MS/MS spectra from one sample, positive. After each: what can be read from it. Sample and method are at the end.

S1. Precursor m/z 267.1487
[67.0548, 6] [C5H7+] [69.0702, 8] [C5H9+ (C12H10N2O lost)] [73.0287, 34] [81.0700, 19] [C6H9+ (C11H10N2O lost)] [83.0856, 6] [C6H11+ (C11H8N2O lost)] [89.0597, 28] [93.0698, 12] [C7H9+ (C10H10N2O lost)] [95.0855, 13] [C7H11+ (C10H8N2O lost)] [97.1015, 7] [C7H13+ (C10H6N2O lost)] [107.0856, 7] [C8H11+ (C9H8N2O lost)]
[109.1013, 10] [C8H13+ (C9H6N2O lost)] [121.0648, 6] [C8H9O+ (C9H10N2 lost)] [121.1013, 6] [C9H13+ (C8H6N2O lost)] [122.0964, 6] [C8H12N+ (C9H7NO lost)] [123.1167, 6] [C9H15+ (C8H4N2O lost)] [130.0652, 29] [C9H8N+ (C8H11NO lost)] [132.0808, 7] [C9H10N+ (C8H9NO lost)] [133.0858, 14] [147.1167, 6] [C11H15+ (C6H4N2O lost)] [150.0914, 100] [C9H12NO+ (C8H7N lost)]
[217.1219, 8] [267.1490, 99] [C17H19N2O+ (precursor)]
ID: Ion formula C17H19N2O+; adduct and structure open. Observed at 220 s.

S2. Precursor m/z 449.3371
[60.0448, 13] [C2H6NO+] [79.0544, 10] [C6H7+] [81.0700, 9] [C6H9+] [91.0542, 10] [C7H7+] [93.0699, 10] [C7H9+] [105.0699, 8] [C8H9+] [107.0857, 9] [C8H11+] [119.0857, 7] [C9H11+] [133.0649, 8] [C9H9O+] [147.1167, 10] [C11H15+]
[149.1325, 7] [C11H17+] [201.1638, 8] [C15H21+] [213.1638, 11] [C16H21+] [215.1794, 12] [C16H23+] [309.2571, 41] [C23H33+ (C3H12N2O4 lost)] [311.2724, 16] [C23H35+ (C3H10N2O4 lost)] [368.2950, 100] [C25H38NO+ (CH7NO3 lost)] [369.2985, 12] [370.3106, 29] [C25H40NO+ (CH5NO3 lost)] [396.2896, 21] [C26H38NO2+ (2 H2O + NH3 lost)]
[414.3006, 29] [C26H40NO3+ (H2O + NH3 lost)] [432.3111, 36] [C26H42NO4+ (NH3 lost)]
ID: Ion formula C26H45N2O4+; adduct and structure open. Observed at 220 s.

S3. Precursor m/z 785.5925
[81.0700, 8] [C6H9+] [95.0854, 9] [C7H11+] [107.0854, 6] [C8H11+] [109.1011, 10] [C8H13+] [121.1011, 10] [C9H13+] [133.1011, 6] [C10H13+] [135.1167, 19] [C10H15+] [147.1167, 14] [C11H15+] [149.1325, 9] [C11H17+] [161.1324, 13] [C12H17+]
[163.1480, 5] [C12H19+] [175.1481, 9] [C13H19+] [201.1636, 6] [C15H21+] [215.1795, 8] [C16H23+] [221.1536, 6] [C14H21O2+] [247.1690, 7] [C16H23O2+] [261.1845, 7] [C17H25O2+] [321.2573, 8] [C24H33+] [339.2683, 20] [C24H35O+] [357.2789, 100] [C24H37O2+]
[358.2821, 10] [375.2892, 6] [C24H39O3+]
ID: Ion formula C48H81O8+; adduct and structure open. Observed at 223 s.
Chance of each structure for C24H40O4 [2M+H]+: Deoxycholic acid, CC(CCC(=O)O)C1CCC2C3CCC4CC(O)CCC4(C)C3CC(O)C12C, p=0.30; ChenoDeoxyCholic acid, CC(CCC(=O)O)C1CCC2C3C(O)CC4CC(O)CCC4(C)C3CCC12C, p=0.14; Hyodeoxycholic acid, CC(CCC(=O)O)C1CCC2C3CC(O)C4CC(O)CCC4(C)C3CCC12C, p=0.07; 1beta,3alpha-Dihydroxy-5beta-cholan-24-oic Acid, CC(CCC(=O)O)C1CCC2C3CCC4CC(O)CC(O)C4(C)C3CCC12C, p=0.04; CC(CCC(=O)O)C1CCC2C3CCC4CC(O)CCC4(C)C3C(O)CC12C, p=0.04; other, p=0.41

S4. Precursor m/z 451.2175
[55.0547, 8] [C4H7+] [67.0545, 40] [C5H7+] [69.0702, 7] [C5H9+] [79.0544, 42] [C6H7+] [81.0700, 35] [C6H9+] [91.0542, 46] [C7H7+] [93.0699, 41] [C7H9+] [95.0491, 5] [C6H7O+] [95.0855, 24] [C7H11+] [105.0699, 25] [C8H9+]
[107.0855, 16] [C8H11+] [109.1011, 6] [C8H13+] [117.0699, 16] [C9H9+] [119.0855, 18] [C9H11+] [121.1012, 10] [C9H13+] [131.0856, 21] [C10H11+] [133.1012, 12] [C10H13+] [135.1168, 5] [C10H15+] [145.1012, 11] [C11H13+] [159.1170, 7] [C12H15+]
[397.3104, 6] [451.2188, 100] [C20H35O11+ (precursor)]
ID: Formula C20H34O11 ([M+H]+), rings plus double bonds: 4. No structure assigned. Observed at 224 s.

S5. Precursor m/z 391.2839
[81.0700, 8] [C6H9+] [95.0854, 9] [C7H11+] [107.0854, 10] [C8H11+] [109.1011, 8] [C8H13+] [133.1011, 7] [C10H13+] [145.1011, 55] [C11H13+] [147.1167, 11] [C11H15+] [149.1324, 21] [C11H17+] [159.1168, 9] [C12H15+] [161.1324, 7] [C12H17+]
[199.1479, 12] [C15H19+ (C9H20O4 lost)] [201.1636, 11] [C15H21+ (C9H18O4 lost)] [213.1637, 10] [C16H21+ (C8H18O4 lost)] [215.1794, 14] [C16H23+ (C8H16O4 lost)] [227.1791, 7] [C17H23+ (C7H16O4 lost)] [309.2568, 100] [C23H33+ (CH6O4 lost)] [310.2602, 10] [319.2415, 8] [C24H31+ (H8O4 lost)] [337.2520, 24] [C24H33O+ (3 H2O lost)] [355.2632, 58] [C24H35O2+ (2 H2O lost)]
[356.2663, 7] [373.2737, 23] [C24H37O3+ (H2O lost)]
ID: Level 2: 12-Ketolithocholic acid | C24H38O4 | [M+H]+ | CC(CCC(=O)O)C1CCC2C3CCC4CC(O)CCC4(C)C3CC(=O)C12C. Observed at 224 s.

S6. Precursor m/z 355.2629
[81.0700, 6] [C6H9+] [95.0856, 6] [C7H11+] [107.0855, 7] [C8H11+] [109.1012, 6] [C8H13+] [121.1012, 4] [C9H13+] [133.1012, 5] [C10H13+] [145.1012, 58] [C11H13+] [147.1168, 8] [C11H15+] [149.1326, 21] [C11H17+] [159.1170, 7] [C12H15+ (C12H20O2 lost)]
[161.1324, 5] [C12H17+ (C12H18O2 lost)] [163.1482, 4] [C12H19+ (C12H16O2 lost)] [199.1481, 11] [C15H19+ (C9H16O2 lost)] [201.1638, 6] [C15H21+ (C9H14O2 lost)] [213.1640, 8] [C16H21+ (C8H14O2 lost)] [215.1796, 6] [C16H23+ (C8H12O2 lost)] [227.1792, 5] [C17H23+ (C7H12O2 lost)] [245.1536, 5] [C16H21O2+ (C8H14 lost)] [309.2570, 100] [C23H33+ (CH2O2 lost)] [310.2603, 9]
[337.2523, 14] [C24H33O+ (H2O lost)] [355.2634, 69] [C24H35O2+ (precursor)]
ID: Ion formula C24H35O2+; adduct and structure open. Possibly formed in the source. Co-elutes with S5, which gives this ion as a fragment: possibly formed in the source. Observed at 226 s.

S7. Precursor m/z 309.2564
[81.0700, 5] [C6H9+] [83.0856, 3] [C6H11+] [93.0699, 3] [C7H9+] [95.0855, 5] [C7H11+] [105.0698, 4] [C8H9+] [107.0855, 6] [C8H11+] [109.1012, 4] [C8H13+] [119.0855, 3] [C9H11+ (C14H22 lost)] [121.1012, 3] [C9H13+ (C14H20 lost)] [133.1012, 3] [C10H13+ (C13H20 lost)]
[145.1012, 47] [C11H13+ (C12H20 lost)] [146.1045, 3] [147.1168, 7] [C11H15+ (C12H18 lost)] [149.1326, 17] [C11H17+ (C12H16 lost)] [159.1169, 5] [C12H15+ (C11H18 lost)] [161.1325, 6] [C12H17+ (C11H16 lost)] [199.1481, 9] [C15H19+ (C8H14 lost)] [201.1638, 10] [C15H21+ (C8H12 lost)] [213.1637, 7] [C16H21+ (C7H12 lost)] [215.1797, 9] [C16H23+ (C7H10 lost)]
[227.1795, 7] [C17H23+ (C6H10 lost)] [309.2570, 100] [C23H33+ (precursor)]
ID: Ion formula C23H33+; adduct and structure open. Possibly formed in the source. Observed at 227 s.

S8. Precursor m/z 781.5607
[109.1015, 4] [C8H13+] [145.1013, 24] [C11H13+] [147.1172, 5] [C11H15+] [149.1330, 9] [C11H17+] [159.1174, 4] [C12H15+] [163.1489, 5] [C12H19+] [199.1489, 5] [C15H19+] [201.1642, 4] [C15H21+] [215.1788, 9] [C16H23+] [245.1543, 6] [C16H21O2+]
[309.2570, 89] [C23H33+] [310.2610, 9] [319.2406, 7] [C24H31+] [327.2695, 6] [C23H35O+] [337.2518, 26] [C24H33O+] [355.2636, 84] [C24H35O2+] [356.2654, 9] [373.2740, 100] [C24H37O3+] [374.2773, 11] [391.1937, 12]
[391.2435, 4] [C30H31+] [391.2856, 26] [C24H39O4+]
ID: Ion formula C48H77O8+; adduct and structure open. Observed at 227 s.

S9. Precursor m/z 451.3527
[60.0448, 17] [C2H6NO+] [81.0700, 7] [C6H9+] [93.0699, 6] [C7H9+] [95.0855, 5] [C7H11+] [107.0855, 9] [C8H11+] [121.1012, 6] [C9H13+] [133.1010, 5] [C10H13+] [135.1169, 5] [C10H15+] [147.1169, 5] [C11H15+] [159.1170, 5] [C12H15+]
[161.1324, 5] [C12H17+] [213.1638, 14] [C16H21+] [225.1635, 5] [C17H21+] [321.2574, 24] [C24H33+ (C2H14N2O4 lost)] [339.2685, 12] [C24H35O+ (C2H12N2O3 lost)] [354.2795, 5] [C24H36NO+ (C2H11NO3 lost)] [357.2788, 17] [C24H37O2+ (C2H10N2O2 lost)] [380.2950, 37] [C26H38NO+ (H9NO3 lost)] [398.3056, 50] [C26H40NO2+ (2 H2O + NH3 lost)] [399.3094, 6]
[416.3160, 100] [C26H42NO3+ (H2O + NH3 lost)] [417.3194, 12]
ID: Likely formula C26H43NO4 ([M+NH4]+, ion C26H47N2O4+). Observed at 230 s.

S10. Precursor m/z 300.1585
[69.0338, 7] [C4H5O+] [89.0598, 5] [107.0855, 5] [C8H11+ (C10H11NO3 lost)] [134.0599, 4] [C8H8NO+ (C10H14O2 lost)] [135.0804, 7] [C9H11O+ (C9H11NO2 lost)] [145.1012, 4] [C11H13+ (C7H9NO3 lost)] [238.1228, 6] [C16H16NO+ (C2H6O2 lost)] [240.1382, 7] [C16H18NO+ (C2H4O2 lost)] [254.1538, 27] [C17H20NO+ (CH2O2 lost)] [282.1485, 100] [C18H20NO2+ (H2O lost)]
[283.1506, 8] [300.1589, 48] [C18H22NO3+ (precursor)]
ID: Likely formula C18H21NO3 ([M+H]+, ion C18H22NO3+). Observed at 231 s.

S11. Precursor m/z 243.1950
[55.0547, 28] [C4H7+ (C10H20O3 lost)] [57.0702, 11] [C4H9+ (C10H18O3 lost)] [67.0546, 29] [C5H7+ (C9H20O3 lost)] [69.0703, 32] [C5H9+ (C9H18O3 lost)] [79.0543, 9] [C6H7+ (C8H20O3 lost)] [81.0702, 55] [C6H9+ (C8H18O3 lost)] [83.0859, 50] [C6H11+ (C8H16O3 lost)] [95.0856, 100] [C7H11+ (C7H16O3 lost)] [97.1012, 40] [C7H13+ (C7H14O3 lost)] [107.0858, 9] [C8H11+ (C6H16O3 lost)]
[109.1013, 64] [C8H13+ (C6H14O3 lost)] [119.0854, 12] [C9H11+ (C5H16O3 lost)] [121.1013, 11] [C9H13+ (C5H14O3 lost)] [123.1167, 38] [C9H15+ (C5H12O3 lost)] [133.1013, 15] [C10H13+ (C4H14O3 lost)] [147.1167, 16] [C11H15+ (C3H12O3 lost)] [165.1152, 9] [179.1796, 24] [187.1472, 10] [189.1634, 23] [C14H21+ (3 H2O lost)]
[226.2170, 30] [243.1956, 44] [C14H27O3+ (precursor)]
ID: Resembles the [M+H]+ spectrum of FA 18:2;O (m/z 297.2424); the precursor differs by -C4H6. So [M+H]+ of C14H26O3. The scaffold is a hypothesis. Observed at 232 s.

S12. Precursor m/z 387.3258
[81.0701, 69] [C6H9+] [95.0855, 80] [C7H11+] [107.0855, 51] [C8H11+] [109.1012, 68] [C8H13+] [119.0856, 37] [C9H11+] [121.1012, 60] [C9H13+] [129.0910, 46] [C7H13O2+] [133.1012, 40] [C10H13+] [135.1168, 69] [C10H15+] [147.1169, 52] [C11H15+]
[149.1326, 70] [C11H17+] [161.1326, 48] [C12H17+] [163.1483, 39] [C12H19+] [175.1483, 39] [C13H19+] [189.1639, 43] [C14H21+ (C12H22O2 lost)] [203.1795, 37] [C15H23+ (C11H20O2 lost)] [215.1797, 52] [C16H23+ (C10H20O2 lost)] [229.1951, 34] [C17H25+ (C9H18O2 lost)] [325.2888, 32] [351.3048, 80]
[369.3162, 54] [C26H41O+ (H2O lost)] [387.3264, 100] [C26H43O2+ (precursor)]
ID: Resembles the [M+H-H2O]+ spectrum of 24(S)-hydroxycholesterol (CC(C)C(O)CCC(C)C1CCC2C3CC=C4CC(O)CCC4(C)C3CCC12C, m/z 385.3465); the precursor differs by +O -CH2. That gives C26H43O2+. The scaffold is a hypothesis. Observed at 232 s.

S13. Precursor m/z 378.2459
[67.0545, 75] [C5H7+] [69.0703, 38] [C5H9+] [79.0544, 62] [C6H7+] [81.0700, 76] [C6H9+] [91.0543, 73] [C7H7+] [93.0700, 100] [C7H9+] [95.0856, 74] [C7H11+] [105.0700, 65] [C8H9+] [107.0856, 51] [C8H11+] [109.1015, 36] [C8H13+]
[115.0581, 29] [C6H11S+] [117.0700, 52] [C9H9+] [119.0855, 66] [C9H11+] [121.1012, 40] [C9H13+] [129.0697, 29] [C10H9+] [130.0652, 69] [C9H8N+] [131.0857, 69] [C10H11+] [133.1014, 56] [C10H13+] [143.0856, 33] [C11H11+] [145.1013, 43] [C11H13+]
[159.1167, 28] [C12H15+] [230.1540, 35] [C15H20NO+ (C7H16OS lost)]
ID: Ion formula probably C22H36NO2S+. Observed at 234 s.

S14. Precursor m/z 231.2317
[55.0547, 35] [C4H7+ (C10H24O2 lost)] [57.0703, 36] [C4H9+ (C10H22O2 lost)] [69.0702, 100] [C5H9+ (C9H22O2 lost)] [71.0858, 17] [C5H11+ (C9H20O2 lost)] [83.0857, 71] [C6H11+ (C8H20O2 lost)] [85.1013, 6] [C6H13+ (C8H18O2 lost)] [97.1012, 70] [C7H13+ (C7H18O2 lost)] [111.1168, 28] [C8H15+ (C6H16O2 lost)] [125.1323, 6] [C9H17+ (C5H14O2 lost)]
ID: Likely formula C14H30O2 ([M+H]+, ion C14H31O2+). Observed at 235 s.

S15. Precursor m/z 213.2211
[55.0547, 41] [C4H7+ (C10H22O lost)] [57.0703, 38] [C4H9+ (C10H20O lost)] [67.0545, 3] [69.0702, 100] [C5H9+ (C9H20O lost)] [71.0858, 16] [C5H11+ (C9H18O lost)] [79.0545, 3] [81.0699, 11] [C6H9+ (C8H20O lost)] [83.0856, 66] [C6H11+ (C8H18O lost)] [85.1015, 7] [C6H13+ (C8H16O lost)] [88.0757, 10]
[93.0700, 8] [95.0857, 8] [C7H11+ (C7H18O lost)] [97.1012, 62] [C7H13+ (C7H16O lost)] [107.0853, 6] [111.1168, 21] [C8H15+ (C6H14O lost)] [121.1016, 6] [131.9300, 12] [149.9404, 42] [157.1015, 3] [171.1167, 4]
[172.9573, 3]
ID: Likely formula C14H28O ([M+H]+, ion C14H29O+). Observed at 235 s.

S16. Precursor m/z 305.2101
[67.0546, 25] [C5H7+] [69.0702, 19] [C5H9+] [81.0700, 58] [C6H9+] [85.0650, 15] [C5H9O+] [91.0541, 18] [C7H7+] [93.0699, 25] [C7H9+] [95.0855, 44] [C7H11+] [107.0855, 27] [C8H11+ (C11H18O3 lost)] [109.1011, 45] [C8H13+ (C11H16O3 lost)] [111.0440, 16] [C6H7O2+ (C13H22O lost)]
[119.0856, 22] [C9H11+ (C10H18O3 lost)] [121.1012, 24] [C9H13+ (C10H16O3 lost)] [123.1168, 31] [C9H15+ (C10H14O3 lost)] [133.1011, 20] [C10H13+ (C9H16O3 lost)] [135.1166, 19] [C10H15+ (C9H14O3 lost)] [137.0597, 100] [C8H9O2+ (C11H20O lost)] [147.1169, 18] [C11H15+ (C8H14O3 lost)] [149.1326, 21] [C11H17+ (C8H12O3 lost)] [180.1018, 44] [258.1358, 29]
[273.1592, 22] [305.2113, 15] [C19H29O3+ (precursor)]
ID: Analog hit: FA 18:4 | [M+H]+ | delta +27.9949 | +CO. That gives C19H28O3 ([M+H]+). Treat the relationship as a lead only. Observed at 237 s.

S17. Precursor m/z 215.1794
[57.0703, 1] [C4H9+ (C12H14 lost)] [67.0546, 2] [C5H7+ (C11H16 lost)] [79.0543, 1] [C6H7+ (C10H16 lost)] [81.0700, 5] [C6H9+ (C10H14 lost)] [83.0857, 2] [C6H11+ (C10H12 lost)] [91.0543, 2] [C7H7+ (C9H16 lost)] [93.0699, 5] [C7H9+ (C9H14 lost)] [95.0855, 7] [C7H11+ (C9H12 lost)] [105.0699, 10] [C8H9+ (C8H14 lost)] [107.0856, 10] [C8H11+ (C8H12 lost)]
[109.1012, 5] [C8H13+ (C8H10 lost)] [119.0856, 12] [C9H11+ (C7H12 lost)] [121.1012, 9] [C9H13+ (C7H10 lost)] [131.0854, 4] [C10H11+ (C6H12 lost)] [133.1012, 12] [C10H13+ (C6H10 lost)] [135.1168, 3] [C10H15+ (C6H8 lost)] [145.1012, 10] [C11H13+ (C5H10 lost)] [147.1169, 4] [C11H15+ (C5H8 lost)] [159.1169, 14] [C12H15+ (C4H8 lost)] [173.1325, 7] [C13H17+ (C3H6 lost)]
[187.1481, 3] [C14H19+ (C2H4 lost)] [215.1797, 100] [C16H23+ (precursor)]
ID: Ion formula C16H23+; adduct and structure open. Observed at 239 s.

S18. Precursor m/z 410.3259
[81.0700, 7] [C6H9+] [95.0855, 6] [C7H11+] [107.0855, 5] [C8H11+] [109.1012, 5] [C8H13+] [121.1011, 5] [C9H13+] [135.1167, 8] [C10H15+] [147.1167, 6] [C11H15+] [149.1325, 7] [C11H17+] [161.1325, 7] [C12H17+] [163.1481, 5] [C12H19+]
[175.1481, 6] [C13H19+] [189.1636, 5] [C14H21+] [195.1378, 7] [C12H19O2+] [215.1796, 10] [C16H23+ (C8H21NO4 lost)] [221.1538, 7] [C14H21O2+ (C10H23NO2 lost)] [243.2105, 6] [247.1691, 6] [275.2002, 5] [321.2573, 7] [C24H33+ (H11NO4 lost)] [339.2683, 13] [C24H35O+ (H9NO3 lost)]
[357.2790, 100] [C24H37O2+ (2 H2O + NH3 lost)] [358.2823, 12]
ID: C24H40O4, seen as [M+NH4]+. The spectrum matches Deoxycholic acid, CC(CCC(=O)O)C1CCC2C3CCC4CC(O)CCC4(C)C3CC(O)C12C (MSI level 2). Could also be ChenoDeoxyCholic acid (CC(CCC(=O)O)C1CCC2C3C(O)CC4CC(O)CCC4(C)C3CCC12C). Observed at 239 s.

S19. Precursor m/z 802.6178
[135.1167, 3] [195.1378, 4] [215.1795, 5] [C16H23+] [221.1537, 3] [321.2571, 4] [339.2682, 11] [C24H35O+] [355.2632, 5] [C24H35O2+] [356.2666, 6] [357.2789, 100] [C24H37O2+] [358.2823, 11]
[374.2769, 3] [375.2887, 7] [C24H39O3+] [409.3146, 3] [410.3256, 5] [C24H44NO4+] [413.2661, 4]
ID: Ion formula C48H84NO8+; adduct and structure open. This ion alone may not settle the call. Observed at 241 s.

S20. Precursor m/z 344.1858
[57.0703, 6] [C4H9+] [81.0700, 5] [C6H9+] [85.0648, 6] [C5H9O+] [89.0597, 12] [95.0855, 7] [C7H11+] [108.0443, 9] [C6H6NO+] [111.0804, 15] [C7H11O+] [133.0859, 8] [174.0550, 46] [C10H8NO2+ (C10H18O2 lost)] [176.1069, 39] [C11H14NO+ (C9H12O3 lost)]
[188.1069, 16] [C12H14NO+ (C8H12O3 lost)] [191.1427, 5] [C13H19O+ (C7H7NO3 lost)] [200.1067, 9] [C13H14NO+ (C7H12O3 lost)] [228.1019, 9] [C14H14NO2+ (C6H12O2 lost)] [270.1120, 12] [C16H16NO3+ (C4H10O lost)] [270.1481, 5] [C17H20NO2+ (C3H6O2 lost)] [272.1641, 24] [C17H22NO2+ (C3H4O2 lost)] [284.1640, 18] [C18H22NO2+ (C2H4O2 lost)] [298.1792, 9] [C19H24NO2+ (CH2O2 lost)] [326.1748, 100] [C20H24NO3+ (H2O lost)]
[327.1734, 8] [344.1861, 75] [C20H26NO4+ (precursor)]
ID: Ion formula C20H26NO4+; adduct and structure open. Observed at 242 s.

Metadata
Source given for the study: environmental samples
Acquired on: Q Exactive
Preparation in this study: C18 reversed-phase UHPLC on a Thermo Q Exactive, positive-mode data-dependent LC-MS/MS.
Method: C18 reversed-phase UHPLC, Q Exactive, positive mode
Dataset: EMP 500 Metabolomics
Tags: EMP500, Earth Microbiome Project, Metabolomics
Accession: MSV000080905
